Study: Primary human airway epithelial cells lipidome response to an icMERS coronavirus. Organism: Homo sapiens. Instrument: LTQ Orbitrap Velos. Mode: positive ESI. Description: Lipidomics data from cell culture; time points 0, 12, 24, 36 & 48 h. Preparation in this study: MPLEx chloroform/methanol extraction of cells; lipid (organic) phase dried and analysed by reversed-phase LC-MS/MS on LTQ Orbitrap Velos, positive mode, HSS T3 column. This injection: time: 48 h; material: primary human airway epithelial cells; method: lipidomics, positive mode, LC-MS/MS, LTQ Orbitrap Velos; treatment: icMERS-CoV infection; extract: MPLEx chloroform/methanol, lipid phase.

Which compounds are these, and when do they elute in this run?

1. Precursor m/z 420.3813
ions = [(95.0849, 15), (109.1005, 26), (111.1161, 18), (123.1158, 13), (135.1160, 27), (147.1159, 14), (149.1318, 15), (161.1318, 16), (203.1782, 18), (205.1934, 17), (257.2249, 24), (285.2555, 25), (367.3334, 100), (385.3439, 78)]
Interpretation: C27H50NO2+; most likely C27H46O2 as [M+NH4]+. No structure assigned. (p = 0.75). Eluted at 22.0 min.
Peaks: m/z 385.3439 C27H45O+; m/z 367.3334 C27H43+; m/z 205.1934 C15H25+; m/z 203.1782 C15H23+; m/z 161.1318 C12H17+; m/z 149.1318 C11H17+; m/z 147.1159 C11H15+; m/z 135.1160 C10H15+; m/z 123.1158 C9H15+; m/z 111.1161 C8H15+; m/z 109.1005 C8H13+; m/z 95.0849 C7H11+
Possible structures for C27H46O2 [M+NH4]+ (probability): 25-Hydroxycholesterol, CC(CCCC(C)(C)O)C1CCC2C3CC=C4CC(O)CCC4(C)C3CCC12C 28%; cholest-5-ene-3beta,24-diol, CC(C)C(O)CCC(C)C1CCC2C3CC=C4CC(O)CCC4(C)C3CCC12C 15%; 20S-Hydroxycholesterol, CC(C)CCCC(C)(O)C1CCC2C3CC=C4CC(O)CCC4(C)C3CCC21C 3%; none of these 54%

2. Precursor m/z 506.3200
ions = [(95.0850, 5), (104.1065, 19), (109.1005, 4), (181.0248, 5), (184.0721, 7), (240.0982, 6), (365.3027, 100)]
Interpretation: The ion is C25H49NO7P+. (p = 1.00). Eluted at 23.3 min.
Peaks: m/z 365.3027 C23H41O3+; m/z 240.0982 C8H19NO5P+; m/z 184.0721 C5H15NO4P+; m/z 181.0248 C5H10O5P+; m/z 109.1005 C8H13+; m/z 104.1065 C5H14NO+; m/z 95.0850 C7H11+

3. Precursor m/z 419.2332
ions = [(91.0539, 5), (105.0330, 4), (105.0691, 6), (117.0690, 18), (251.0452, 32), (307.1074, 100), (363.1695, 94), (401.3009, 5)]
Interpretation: C24H36O4P+; most likely C24H35O4P as [M+H]+. No structure assigned. (p = 0.94). Eluted at 19.5 min.
Peaks: m/z 363.1695 C20H28O4P+; m/z 307.1074 C16H20O4P+; m/z 251.0452 C12H12O4P+; m/z 117.0690 C9H9+; m/z 105.0691 C8H9+; m/z 105.0330 C7H5O+; m/z 91.0539 C7H7+
Possible structures for C24H35O4P [M+H]+ (probability): CC(C)(C)c1ccc(OP(=O)(O)Oc2ccccc2C(C)(C)C)c(C(C)(C)C)c1 20%; CC(C)(C)c1ccc(OP(=O)(O)Oc2ccc(C(C)(C)C)cc2C(C)(C)C)cc1 (in silico) 5%; none of these 75%

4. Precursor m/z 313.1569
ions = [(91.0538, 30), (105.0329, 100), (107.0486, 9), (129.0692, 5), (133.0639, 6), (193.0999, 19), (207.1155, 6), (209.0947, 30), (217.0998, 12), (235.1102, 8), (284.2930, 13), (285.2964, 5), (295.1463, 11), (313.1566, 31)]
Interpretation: The ion is C23H21O+. (p = 0.99). Eluted at 21.0 min.
Peaks: m/z 313.1566 C23H21O+ precursor; m/z 295.1463 C23H19+; m/z 235.1102 C17H15O+; m/z 217.0998 C17H13+; m/z 209.0947 C15H13O+; m/z 207.1155 C16H15+; m/z 193.0999 C15H13+; m/z 133.0639 C9H9O+; m/z 129.0692 C10H9+; m/z 107.0486 C7H7O+; m/z 105.0329 C7H5O+; m/z 91.0538 C7H7+

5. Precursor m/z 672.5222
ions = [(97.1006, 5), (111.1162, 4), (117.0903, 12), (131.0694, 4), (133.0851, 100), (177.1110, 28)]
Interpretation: C34H74NO11+; most likely C34H70O11 as [M+NH4]+. No structure assigned. Class: Organooxygen compounds. (p = 0.95). Eluted at 23.4 min.
Peaks: m/z 177.1110 C8H17O4+; m/z 133.0851 C6H13O3+; m/z 131.0694 C6H11O3+; m/z 117.0903 C6H13O2+; m/z 111.1162 C8H15+; m/z 97.1006 C7H13+
Possible structures for C34H70O11 [M+NH4]+ (probability): CCCCCCCCCCCCCCOCCOCCOCCOCCOCCOCCOCCOCCOCCOCCO 49%; none of these 51%

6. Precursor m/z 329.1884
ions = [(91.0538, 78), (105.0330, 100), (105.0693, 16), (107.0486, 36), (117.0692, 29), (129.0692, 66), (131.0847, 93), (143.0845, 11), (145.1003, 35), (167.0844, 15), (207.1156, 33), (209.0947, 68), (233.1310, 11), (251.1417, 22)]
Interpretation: The ion is C24H25O+. (p = 0.97). Eluted at 21.8 min.
Peaks: m/z 251.1417 C18H19O+; m/z 233.1310 C18H17+; m/z 209.0947 C15H13O+; m/z 207.1156 C16H15+; m/z 167.0844 C13H11+; m/z 145.1003 C11H13+; m/z 143.0845 C11H11+; m/z 131.0847 C10H11+; m/z 129.0692 C10H9+; m/z 117.0692 C9H9+; m/z 107.0486 C7H7O+; m/z 105.0693 C8H9+; m/z 105.0330 C7H5O+; m/z 91.0538 C7H7+

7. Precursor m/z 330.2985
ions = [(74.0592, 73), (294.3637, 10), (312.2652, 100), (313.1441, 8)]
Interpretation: The ion is C19H40NO3+. (p = 0.92). Eluted at 24.1 min.
Peaks: m/z 74.0592 C3H8NO+

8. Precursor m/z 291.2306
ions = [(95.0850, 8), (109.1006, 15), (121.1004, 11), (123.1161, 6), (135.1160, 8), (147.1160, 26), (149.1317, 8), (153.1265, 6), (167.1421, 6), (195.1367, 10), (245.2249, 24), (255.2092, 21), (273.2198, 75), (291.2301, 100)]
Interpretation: C19H31O2+; most likely C19H30O2 as [M+H]+. No structure assigned. (p = 0.98). Eluted at 19.8 min.
Peaks: m/z 291.2301 C19H31O2+ precursor; m/z 273.2198 C19H29O+; m/z 255.2092 C19H27+; m/z 245.2249 C18H29+; m/z 195.1367 C12H19O2+; m/z 167.1421 C11H19O+; m/z 153.1265 C10H17O+; m/z 149.1317 C11H17+; m/z 147.1160 C11H15+; m/z 135.1160 C10H15+; m/z 123.1161 C9H15+; m/z 121.1004 C9H13+; m/z 109.1006 C8H13+; m/z 95.0850 C7H11+

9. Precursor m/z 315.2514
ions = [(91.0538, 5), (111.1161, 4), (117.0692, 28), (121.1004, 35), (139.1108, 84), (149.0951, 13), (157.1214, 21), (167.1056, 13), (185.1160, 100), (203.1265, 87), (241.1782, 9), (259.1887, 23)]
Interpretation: Dibutyl sebacate, C18H34O4, [M+H]+, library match (level 2). SMILES CCCCOC(=O)CCCCCCCCC(=O)OCCCC. Eluted at 24.0 min.
Peaks: m/z 259.1887 C14H27O4+ (*OC(=O)CCCCCCCCC(=O)OCCCC); m/z 203.1265 C10H19O4+; m/z 185.1160 C10H17O3+; m/z 167.1056 C10H15O2+; m/z 157.1214 C9H17O2+ (*CCCCC(=O)OCCCC); m/z 149.0951 C10H13O+; m/z 139.1108 C9H15O+; m/z 121.1004 C9H13+; m/z 111.1161 C8H15+

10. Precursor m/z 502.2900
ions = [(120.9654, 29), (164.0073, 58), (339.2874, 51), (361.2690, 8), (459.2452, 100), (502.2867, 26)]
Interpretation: [M+Na]+ of C23H46NO7P. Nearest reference: LPE 18:1; the fit is partial. Compound class: lysophosphatidylethanolamine. Eluted at 21.8 min.
Peaks: m/z 502.2867 C23H46NNaO7P+ precursor; m/z 459.2452 C21H41NaO7P+; m/z 361.2690 C21H38NaO3+; m/z 339.2874 C21H39O3+; m/z 164.0073 C2H8NNaO4P+

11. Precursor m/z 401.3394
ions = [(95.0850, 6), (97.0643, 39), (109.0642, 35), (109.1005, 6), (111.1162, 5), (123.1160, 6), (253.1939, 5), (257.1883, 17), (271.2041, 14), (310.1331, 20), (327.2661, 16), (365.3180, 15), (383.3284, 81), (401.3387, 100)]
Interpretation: The ion is C27H45O2+. Class: Steroids and steroid derivatives. (p = 1.00). Eluted at 23.8 min.
Peaks: m/z 401.3387 C27H45O2+ precursor; m/z 383.3284 C27H43O+; m/z 365.3180 C27H41+; m/z 327.2661 C23H35O+; m/z 271.2041 C19H27O+; m/z 257.1883 C18H25O+; m/z 123.1160 C9H15+; m/z 111.1162 C8H15+; m/z 109.1005 C8H13+; m/z 109.0642 C7H9O+; m/z 97.0643 C6H9O+; m/z 95.0850 C7H11+

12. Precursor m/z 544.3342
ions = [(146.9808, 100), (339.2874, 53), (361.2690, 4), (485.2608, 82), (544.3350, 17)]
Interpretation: C26H52NNaO7P+; most likely C26H52NO7P as [M+Na]+. No structure assigned. Class: Glycerophospholipids. (p = 0.99). Eluted at 21.1 min.
Peaks: m/z 544.3350 C26H52NNaO7P+ precursor; m/z 485.2608 C23H43NaO7P+; m/z 361.2690 C21H38NaO3+; m/z 339.2874 C21H39O3+; m/z 146.9808 C2H5NaO4P+

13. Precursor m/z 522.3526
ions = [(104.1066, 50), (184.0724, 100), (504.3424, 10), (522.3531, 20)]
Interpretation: Fragments are those of a lysophosphatidylcholine. Mass fits LPC 18:1, C26H52NO7P, as [M+H]+. Eluted at 21.9 min.
Peaks: m/z 522.3531 C26H53NO7P+ precursor; m/z 504.3424 C26H51NO6P+; m/z 184.0724 C5H15NO4P+; m/z 104.1066 C5H14NO+

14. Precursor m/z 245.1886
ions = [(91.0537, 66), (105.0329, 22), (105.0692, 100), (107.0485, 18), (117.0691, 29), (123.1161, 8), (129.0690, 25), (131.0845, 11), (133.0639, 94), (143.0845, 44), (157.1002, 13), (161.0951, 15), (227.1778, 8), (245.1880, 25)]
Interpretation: The ion is C17H25O+. (p = 1.00). Eluted at 22.7 min.
Peaks: m/z 245.1880 C17H25O+ precursor; m/z 227.1778 C17H23+; m/z 161.0951 C11H13O+; m/z 157.1002 C12H13+; m/z 143.0845 C11H11+; m/z 133.0639 C9H9O+; m/z 131.0845 C10H11+; m/z 129.0690 C10H9+; m/z 123.1161 C9H15+; m/z 117.0691 C9H9+; m/z 107.0485 C7H7O+; m/z 105.0692 C8H9+; m/z 105.0329 C7H5O+; m/z 91.0537 C7H7+

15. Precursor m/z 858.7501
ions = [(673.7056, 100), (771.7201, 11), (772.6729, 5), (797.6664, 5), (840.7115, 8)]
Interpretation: The ion is C54H100NO6+. (p = 0.92). Eluted at 21.9 min.
Peaks: m/z 772.6729 C49H90NO5+; m/z 771.7201 C51H95O4+

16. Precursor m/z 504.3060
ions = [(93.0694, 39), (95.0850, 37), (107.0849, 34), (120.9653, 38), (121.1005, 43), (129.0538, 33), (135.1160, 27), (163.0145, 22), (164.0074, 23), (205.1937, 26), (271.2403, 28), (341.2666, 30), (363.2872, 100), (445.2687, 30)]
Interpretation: The ion is C25H47NO7P+. Class: Glycerophospholipids. (p = 0.93). Eluted at 21.6 min.
Peaks: m/z 445.2687 C23H42O6P+; m/z 363.2872 C23H39O3+; m/z 341.2666 C20H37O4+; m/z 271.2403 C20H31+; m/z 205.1937 C15H25+; m/z 163.0145 C5H8O4P+; m/z 135.1160 C10H15+; m/z 129.0538 C6H9O3+; m/z 121.1005 C9H13+; m/z 107.0849 C8H11+; m/z 95.0850 C7H11+; m/z 93.0694 C7H9+

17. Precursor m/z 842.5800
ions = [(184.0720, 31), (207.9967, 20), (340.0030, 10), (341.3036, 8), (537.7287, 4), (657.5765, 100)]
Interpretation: C46H85NO10P+; most likely C46H84NO10P as [M+H]+. No structure assigned. Class: Glycerophospholipids. (p = 0.97). Eluted at 20.6 min.
Peaks: m/z 657.5765 C43H77O4+; m/z 341.3036 C21H41O3+; m/z 184.0720 C5H15NO4P+

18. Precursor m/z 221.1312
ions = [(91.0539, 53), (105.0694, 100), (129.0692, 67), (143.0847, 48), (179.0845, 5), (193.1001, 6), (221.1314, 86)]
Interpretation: The ion is C17H17+. (p = 1.00). Eluted at 21.0 min.
Peaks: m/z 221.1314 C17H17+ precursor; m/z 193.1001 C15H13+; m/z 179.0845 C14H11+; m/z 143.0847 C11H11+; m/z 129.0692 C10H9+; m/z 105.0694 C8H9+; m/z 91.0539 C7H7+

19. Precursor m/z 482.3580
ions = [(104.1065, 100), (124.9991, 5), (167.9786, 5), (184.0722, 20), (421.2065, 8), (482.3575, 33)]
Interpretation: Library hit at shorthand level: LPC O-16:0 | C24H52NO6P | [M+H]+. Alternative with the same formula: PC O-16:0. (ether lysophosphatidylcholine). Eluted at 23.6 min.
Peaks: m/z 482.3575 C24H53NO6P+ precursor; m/z 184.0722 C5H15NO4P+; m/z 124.9991 C2H6O4P+; m/z 104.1065 C5H14NO+

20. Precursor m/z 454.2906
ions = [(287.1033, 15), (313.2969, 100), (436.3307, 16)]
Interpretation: The ion is C21H45NO7P+. (p = 0.92). Eluted at 20.8 min.

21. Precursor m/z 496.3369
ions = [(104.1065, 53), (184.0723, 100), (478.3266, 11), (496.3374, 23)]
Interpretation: Fragments are those of a lysophosphatidylcholine. Mass fits LPC 16:0, C24H50NO7P, as [M+H]+. Branching and the place of the chain on the backbone are not determined. Eluted at 22.2 min.
Peaks: m/z 496.3374 C24H51NO7P+ precursor; m/z 478.3266 C24H49NO6P+; m/z 184.0723 C5H15NO4P+; m/z 104.1065 C5H14NO+

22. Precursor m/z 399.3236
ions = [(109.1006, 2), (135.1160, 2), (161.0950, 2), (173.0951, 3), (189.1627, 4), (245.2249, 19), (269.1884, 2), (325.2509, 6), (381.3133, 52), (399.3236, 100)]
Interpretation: The ion is C27H43O2+. Class: Steroids and steroid derivatives. (p = 1.00). Eluted at 22.7 min.
Peaks: m/z 399.3236 C27H43O2+ precursor; m/z 381.3133 C27H41O+; m/z 325.2509 C23H33O+; m/z 269.1884 C19H25O+; m/z 245.2249 C18H29+; m/z 189.1627 C14H21+; m/z 173.0951 C12H13O+; m/z 161.0950 C11H13O+; m/z 135.1160 C10H15+; m/z 109.1006 C8H13+
Possible structures (probability): CC(CCCC(C)(C)O)C1CCC2C3CC=C4CC(=O)C=CC4(C)C3CCC12C as [M+H]+ 29%; CC(C)C(O)CCC(C)C1CCC2C3C=CC4=CC(=O)CCC4(C)C3CCC12C as [M+H]+ 11%; 9,10-seco-5,7,10(19),22-cholestatetraene-1,3-diol, C=C1C(=CC=C2CCCC3(C)C2CCC3C(C)C=CCC(C)C)CC(O)CC1O as [M+H]+ 6%; C=C(C)CCCC(C)C1CCC2C3C(O)CC4=CC(=O)CCC4(C)C3CCC12C as [M+H]+ 3%; 7alpha,24-dihydroxycholest-4-en-3-one, CC(C)C(O)CCC(C)C1CCC2C3C(O)CC4=CC(=O)CCC4(C)C3CCC12C as [M+H-H2O]+ 3%; none of these 48%

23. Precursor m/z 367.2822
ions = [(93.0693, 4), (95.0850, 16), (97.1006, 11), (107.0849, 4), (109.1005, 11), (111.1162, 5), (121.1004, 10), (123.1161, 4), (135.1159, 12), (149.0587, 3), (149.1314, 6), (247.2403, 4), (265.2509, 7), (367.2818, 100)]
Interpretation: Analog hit: MG 18:1 | [M+H-H2O]+ | delta +27.9949 | +CO. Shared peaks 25, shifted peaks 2. Ion formula C22H39O4+. Treat the relationship as a lead only. Eluted at 22.7 min.
Peaks: m/z 367.2818 C22H39O4+ precursor; m/z 265.2509 C18H33O+; m/z 247.2403 C18H31+; m/z 149.1314 C11H17+; m/z 135.1159 C10H15+; m/z 123.1161 C9H15+; m/z 121.1004 C9H13+; m/z 111.1162 C8H15+; m/z 109.1005 C8H13+; m/z 107.0849 C8H11+; m/z 97.1006 C7H13+; m/z 95.0850 C7H11+; m/z 93.0693 C7H9+

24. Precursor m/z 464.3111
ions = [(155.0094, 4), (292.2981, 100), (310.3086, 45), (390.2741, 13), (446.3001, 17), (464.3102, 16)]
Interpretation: [M+H]+ of LPE O-18:2, C23H46NO6P. (p = 0.95). Eluted at 24.1 min.
Peaks: m/z 464.3102 C23H47NO6P+ precursor; m/z 446.3001 C23H45NO5P+; m/z 390.2741 C20H41NO4P+; m/z 310.3086 C20H40NO+; m/z 292.2981 C20H38N+; m/z 155.0094 C3H8O5P+

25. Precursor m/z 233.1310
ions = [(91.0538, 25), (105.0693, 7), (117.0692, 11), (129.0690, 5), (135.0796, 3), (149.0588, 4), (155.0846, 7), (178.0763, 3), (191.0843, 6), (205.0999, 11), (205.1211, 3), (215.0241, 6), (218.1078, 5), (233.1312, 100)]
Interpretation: The ion is C18H17+. (p = 1.00). Eluted at 20.0 min.
Peaks: m/z 233.1312 C18H17+ precursor; m/z 218.1078 C17H14+•; m/z 205.0999 C16H13+; m/z 191.0843 C15H11+; m/z 178.0763 C14H10+•; m/z 155.0846 C12H11+; m/z 129.0690 C10H9+; m/z 117.0692 C9H9+; m/z 105.0693 C8H9+; m/z 91.0538 C7H7+

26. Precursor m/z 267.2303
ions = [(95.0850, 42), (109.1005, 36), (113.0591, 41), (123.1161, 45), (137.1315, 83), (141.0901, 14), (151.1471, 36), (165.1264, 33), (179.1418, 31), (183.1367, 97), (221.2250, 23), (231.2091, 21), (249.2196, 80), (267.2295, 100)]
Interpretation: C17H31O2+; most likely C17H30O2 as [M+H]+. No structure assigned. (p = 0.75). Eluted at 22.0 min.
Peaks: m/z 267.2295 C17H31O2+ precursor; m/z 249.2196 C17H29O+; m/z 231.2091 C17H27+; m/z 221.2250 C16H29+; m/z 183.1367 C11H19O2+; m/z 179.1418 C12H19O+; m/z 165.1264 C11H17O+; m/z 151.1471 C11H19+; m/z 141.0901 C8H13O2+; m/z 137.1315 C10H17+; m/z 123.1161 C9H15+; m/z 113.0591 C6H9O2+; m/z 109.1005 C8H13+; m/z 95.0850 C7H11+
Possible structures for C17H30O2 [M+H]+ (probability): 4-dodecyl-2-methyl-2H-furan-5-one, CCCCCCCCCCCCC1=CC(C)OC1=O 22%; Capensifuranone, CCCC(C)CC(C)CC(C)C1OC(=O)C(C)=C1C 7%; 2-heptyl-4-hexyl-2H-furan-5-one, CCCCCCCC1C=C(CCCCCC)C(=O)O1 6%; none of these 65%

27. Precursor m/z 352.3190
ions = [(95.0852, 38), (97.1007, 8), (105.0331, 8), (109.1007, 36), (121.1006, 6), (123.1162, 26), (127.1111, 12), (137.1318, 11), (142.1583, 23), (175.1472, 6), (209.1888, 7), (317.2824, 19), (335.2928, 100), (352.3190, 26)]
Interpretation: The ion is C22H42NO2+. (p = 0.99). Eluted at 22.7 min.
Peaks: m/z 352.3190 C22H42NO2+ precursor; m/z 335.2928 C22H39O2+; m/z 317.2824 C22H37O+; m/z 209.1888 C14H25O+; m/z 175.1472 C13H19+; m/z 142.1583 C9H20N+; m/z 137.1318 C10H17+; m/z 127.1111 C8H15O+; m/z 123.1162 C9H15+; m/z 121.1006 C9H13+; m/z 109.1007 C8H13+; m/z 105.0331 C7H5O+; m/z 97.1007 C7H13+; m/z 95.0852 C7H11+
